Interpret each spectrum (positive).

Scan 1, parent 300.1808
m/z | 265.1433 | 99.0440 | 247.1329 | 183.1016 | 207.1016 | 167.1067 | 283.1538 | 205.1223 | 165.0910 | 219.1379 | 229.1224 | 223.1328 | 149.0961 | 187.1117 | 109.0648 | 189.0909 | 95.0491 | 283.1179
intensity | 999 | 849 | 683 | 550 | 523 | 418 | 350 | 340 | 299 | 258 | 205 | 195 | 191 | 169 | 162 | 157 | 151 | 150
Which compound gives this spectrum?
Fragments: 265.1433 C15H21O4+, 247.1329 C15H19O3+, 183.1016 C10H15O3+, 99.0440 C5H7O2+. C15H26NO5+; most likely C15H22O5 as [M+NH4]+. No structure assigned. Retention 5.1 min.

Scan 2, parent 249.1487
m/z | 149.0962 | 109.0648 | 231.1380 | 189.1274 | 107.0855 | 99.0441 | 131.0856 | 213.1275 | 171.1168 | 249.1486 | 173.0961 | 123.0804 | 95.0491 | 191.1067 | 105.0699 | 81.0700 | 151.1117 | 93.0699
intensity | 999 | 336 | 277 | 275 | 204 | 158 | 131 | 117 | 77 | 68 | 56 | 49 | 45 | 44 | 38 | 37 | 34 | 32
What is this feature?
Main product ions: 231.1380 C15H19O2+, 189.1274 C13H17O+, 109.0648 C7H9O+. Composition C15H21O3+; not identified further. Retention 5.1 min.

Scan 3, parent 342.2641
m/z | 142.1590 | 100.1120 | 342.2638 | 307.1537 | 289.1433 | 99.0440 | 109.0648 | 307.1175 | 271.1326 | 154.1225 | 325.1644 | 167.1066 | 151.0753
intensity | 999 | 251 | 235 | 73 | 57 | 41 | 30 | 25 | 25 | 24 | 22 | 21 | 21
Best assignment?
Composition C19H36NO4+; not identified further. Retention 5.1 min.

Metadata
Source given for the study: environmental samples
Mass spectrometer: Q Exactive
Study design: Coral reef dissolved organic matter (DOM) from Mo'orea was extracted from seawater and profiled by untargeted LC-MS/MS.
Setting: coral reef, Mo'orea
Method: Q Exactive LC-MS/MS, PPL extract
Material: seawater DOM (PPL extract)
Dataset: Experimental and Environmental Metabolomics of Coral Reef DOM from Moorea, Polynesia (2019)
